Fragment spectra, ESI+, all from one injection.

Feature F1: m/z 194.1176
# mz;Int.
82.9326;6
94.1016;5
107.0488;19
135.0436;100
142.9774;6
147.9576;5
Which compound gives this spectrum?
Ion formula C11H16NO2+; adduct and structure open. tR 47 s.
Peak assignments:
- 107.0488 C7H7O+ (C4H9NO lost)
- 135.0436 C8H7O2+ (C3H9N lost)

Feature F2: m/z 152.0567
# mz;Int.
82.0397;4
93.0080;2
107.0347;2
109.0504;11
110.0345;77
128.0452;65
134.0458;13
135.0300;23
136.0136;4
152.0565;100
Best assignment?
[M+H]+ of guanine (C5H5N5O); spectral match. N=c1nc(O)c2nc[nH]c2[nH]1. Compound class: Organoheterocyclic compounds > Imidazopyrimidines. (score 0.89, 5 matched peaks). tR 104 s.
Peak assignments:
- 109.0504 C4H5N4+ (HNCO lost)
- 110.0345 C4H4N3O+ (CH2N2 lost)
- 134.0458 C5H4N5+ (H2O lost)
- 135.0300 C5H3N4O+ (NH3 lost)
- 152.0565 C5H6N5O+ precursor

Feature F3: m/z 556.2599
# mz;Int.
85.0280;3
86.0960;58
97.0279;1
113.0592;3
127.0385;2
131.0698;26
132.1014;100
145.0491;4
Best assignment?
Ion formula probably C23H42NO14+. tR 118 s.
Peak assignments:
- 86.0960 C5H12N+
- 131.0698 C6H11O3+
- 132.1014 C6H14NO2+

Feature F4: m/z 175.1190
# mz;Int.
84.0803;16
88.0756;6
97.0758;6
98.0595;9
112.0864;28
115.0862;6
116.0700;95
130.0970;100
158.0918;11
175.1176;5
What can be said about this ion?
[M+H]+ of C6H14N4O2: Arginine, NC(N)=NCCCC(N)C(=O)O. Likely class: Carboxylic acids and derivatives. tR 98 s.
Peak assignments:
- 84.0803 C5H10N+ (CH5N3O2 lost)
- 88.0756 C4H10NO+ (C2H5N3O lost)
- 97.0758 C5H9N2+ (CH6N2O2 lost)
- 98.0595 C5H8NO+ (CH7N3O lost)
- 112.0864 C5H10N3+ (CH5NO2 lost)
- 115.0862 C5H11N2O+ (CH4N2O lost)
- 116.0700 C5H10NO2+ (piece *CCCC(N)C(=O)O)
- 130.0970 C5H12N3O+ (CH3NO lost)
- 158.0918 C6H12N3O2+ (NH3 lost)
- 175.1176 C6H15N4O2+ precursor
Candidates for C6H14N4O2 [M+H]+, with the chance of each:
- Arginine, NC(N)=NCCCC(N)C(=O)O (91%)
- not listed (9%)

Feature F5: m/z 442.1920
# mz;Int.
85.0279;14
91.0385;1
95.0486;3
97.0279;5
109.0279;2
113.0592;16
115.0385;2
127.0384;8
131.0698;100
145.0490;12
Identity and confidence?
Likely formula C17H28O12 ([M+NH4]+, ion C17H32NO12+). tR 123 s.
Peak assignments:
- 85.0279 C4H5O2+
- 97.0279 C5H5O2+
- 113.0592 C6H9O2+
- 127.0384 C6H7O3+
- 131.0698 C6H11O3+
- 145.0490 C6H9O4+

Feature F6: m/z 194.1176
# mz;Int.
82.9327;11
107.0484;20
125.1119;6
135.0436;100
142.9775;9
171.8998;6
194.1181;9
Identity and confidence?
Ion formula C11H16NO2+; adduct and structure open. tR 69 s.
Peak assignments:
- 107.0484 C7H7O+ (C4H9NO lost)
- 135.0436 C8H7O2+ (C3H9N lost)
- 194.1181 C11H16NO2+ precursor

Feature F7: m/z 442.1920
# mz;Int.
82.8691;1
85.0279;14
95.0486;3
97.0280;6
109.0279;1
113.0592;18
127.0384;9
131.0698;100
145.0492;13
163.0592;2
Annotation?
Likely formula C17H28O12 ([M+NH4]+, ion C17H32NO12+). tR 119 s.
Peak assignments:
- 85.0279 C4H5O2+
- 97.0280 C5H5O2+
- 113.0592 C6H9O2+
- 127.0384 C6H7O3+
- 131.0698 C6H11O3+
- 145.0492 C6H9O4+

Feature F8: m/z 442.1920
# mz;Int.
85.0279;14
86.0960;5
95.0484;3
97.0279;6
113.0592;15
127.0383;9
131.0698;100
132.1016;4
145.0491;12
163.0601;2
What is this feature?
Ion formula C17H32NO12+; adduct and structure open. tR 115 s.
Peak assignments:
- 85.0279 C4H5O2+
- 97.0279 C5H5O2+
- 113.0592 C6H9O2+
- 127.0383 C6H7O3+
- 131.0698 C6H11O3+
- 145.0491 C6H9O4+

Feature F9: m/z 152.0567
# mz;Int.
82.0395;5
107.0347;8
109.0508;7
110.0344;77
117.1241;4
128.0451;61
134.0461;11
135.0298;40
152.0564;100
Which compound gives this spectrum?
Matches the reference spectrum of guanine. Formula C5H5N5O, ion [M+H]+, structure N=c1nc(O)c2nc[nH]c2[nH]1. Class: Imidazopyrimidines. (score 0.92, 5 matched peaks). tR 108 s.
Peak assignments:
- 109.0508 C4H5N4+ (HNCO lost)
- 110.0344 C4H4N3O+ (CH2N2 lost)
- 134.0461 C5H4N5+ (H2O lost)
- 135.0298 C5H3N4O+ (NH3 lost)
- 152.0564 C5H6N5O+ precursor

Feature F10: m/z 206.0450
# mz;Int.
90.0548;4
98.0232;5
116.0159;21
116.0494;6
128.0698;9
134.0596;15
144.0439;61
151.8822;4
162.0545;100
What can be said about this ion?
Likely formula C10H7NO4 ([M+H]+, ion C10H8NO4+). Likely class: Quinolines and derivatives. tR 121 s.
Peak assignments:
- 98.0232 C4H4NO2+ (C6H4O2 lost)
- 116.0494 C8H6N+ (C2H2O4 lost)
- 134.0596 C8H8NO+ (C2O3 lost)
- 144.0439 C9H6NO+ (CH2O3 lost)
- 162.0545 C9H8NO2+ (CO2 lost)

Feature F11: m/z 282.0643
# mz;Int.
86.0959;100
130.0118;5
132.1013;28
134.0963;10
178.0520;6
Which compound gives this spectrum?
Ion formula C9H16NO7S+; adduct and structure open. Another ion of the same compound would help confirm this. tR 118 s.
Peak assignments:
- 86.0959 C5H12N+ (C4H4O7S lost)
- 132.1013 C6H14NO2+ (C3H2O5S lost)
- 134.0963 C9H12N+ (H4O7S lost)
- 178.0520 C6H12NO3S+ (C3H4O4 lost)

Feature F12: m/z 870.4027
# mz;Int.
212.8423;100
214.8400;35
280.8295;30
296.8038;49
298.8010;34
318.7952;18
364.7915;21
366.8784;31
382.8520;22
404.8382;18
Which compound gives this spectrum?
No confident match or formula. tR 98 s.

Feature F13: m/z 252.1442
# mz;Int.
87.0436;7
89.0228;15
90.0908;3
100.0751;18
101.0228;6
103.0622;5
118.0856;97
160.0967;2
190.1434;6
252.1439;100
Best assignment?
Ion formula probably C10H22NO6+. tR 107 s.
Peak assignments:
- 87.0436 C4H7O2+ (C6H15NO4 lost)
- 89.0228 C3H5O3+ (C7H17NO3 lost)
- 100.0751 C5H10NO+ (C5H12O5 lost)
- 101.0228 C4H5O3+ (C6H17NO3 lost)
- 118.0856 C5H12NO2+ (C5H10O4 lost)
- 190.1434 C9H20NO3+ (CH2O3 lost)
- 252.1439 C10H22NO6+ precursor

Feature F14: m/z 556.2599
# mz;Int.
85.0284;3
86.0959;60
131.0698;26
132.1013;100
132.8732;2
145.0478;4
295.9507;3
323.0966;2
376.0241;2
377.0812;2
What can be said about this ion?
Ion formula probably C23H42NO14+. tR 121 s.
Peak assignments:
- 86.0959 C5H12N+
- 131.0698 C6H11O3+
- 132.1013 C6H14NO2+

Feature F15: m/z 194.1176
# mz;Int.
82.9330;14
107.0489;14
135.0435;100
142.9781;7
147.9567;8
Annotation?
Ion formula C11H16NO2+; adduct and structure open. tR 54 s.
Peak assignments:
- 107.0489 C7H7O+ (C4H9NO lost)
- 135.0435 C8H7O2+ (C3H9N lost)

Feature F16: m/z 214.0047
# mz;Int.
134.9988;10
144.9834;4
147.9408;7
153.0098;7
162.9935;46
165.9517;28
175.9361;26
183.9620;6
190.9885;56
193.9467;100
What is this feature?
No annotation. tR 86 s.

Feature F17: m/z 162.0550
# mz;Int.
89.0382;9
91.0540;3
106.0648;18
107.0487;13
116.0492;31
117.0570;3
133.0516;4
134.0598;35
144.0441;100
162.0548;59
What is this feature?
Ion formula C9H8NO2+; adduct and structure open. Likely class: Quinolines and derivatives. tR 120 s.
Peak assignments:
- 89.0382 C7H5+ (C2H3NO2 lost)
- 106.0648 C7H8N+ (C2O2 lost)
- 107.0487 C7H7O+ (C2HNO lost)
- 116.0492 C8H6N+ (CH2O2 lost)
- 134.0598 C8H8NO+ (CO lost)
- 144.0441 C9H6NO+ (H2O lost)
- 162.0548 C9H8NO2+ precursor

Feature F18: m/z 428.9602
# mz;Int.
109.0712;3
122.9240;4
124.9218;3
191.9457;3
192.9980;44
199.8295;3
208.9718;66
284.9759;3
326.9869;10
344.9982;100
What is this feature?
No confident match or formula. tR 99 s.

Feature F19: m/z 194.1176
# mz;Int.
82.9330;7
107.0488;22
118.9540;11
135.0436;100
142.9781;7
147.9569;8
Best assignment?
Ion formula C11H16NO2+; adduct and structure open. tR 76 s.
Peak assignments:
- 107.0488 C7H7O+ (C4H9NO lost)
- 135.0436 C8H7O2+ (C3H9N lost)

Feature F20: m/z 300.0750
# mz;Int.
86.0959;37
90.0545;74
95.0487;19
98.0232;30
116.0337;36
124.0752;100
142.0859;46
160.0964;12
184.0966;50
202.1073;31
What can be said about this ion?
Likely formula C9H17NO8S ([M+H]+, ion C9H18NO8S+). Likely class: Carboxylic acids and derivatives. tR 117 s.
Peak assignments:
- 86.0959 C5H12N+
- 90.0545 C3H8NO2+
- 95.0487 C6H7O+
- 98.0232 C4H4NO2+
- 116.0337 C4H6NO3+ (C5H12O5S lost)
- 124.0752 C7H10NO+ (C2H8O7S lost)
- 142.0859 C7H12NO2+ (C2H6O6S lost)
- 160.0964 C7H14NO3+ (C2H4O5S lost)
- 202.1073 C9H16NO4+ (H2O4S lost)
Candidates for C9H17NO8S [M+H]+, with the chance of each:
- CC(C)(COS(=O)(=O)O)C(O)C(=O)NCCC(=O)O (in silico) (14%)
- CC(C)(CO)C(OS(=O)(=O)O)C(=O)NCCC(=O)O (in silico) (4%)
- CC(C)(CO)C(O)C(=O)NCCC(=O)OS(=O)(=O)O (3%)
- not listed (79%)

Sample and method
MS platform: Orbitrap Fusion
Run type: pooled QC
Method: HSS T3 reversed-phase LC, positive ESI, Orbitrap Fusion
Data set: Sorghum Root Metabolomics
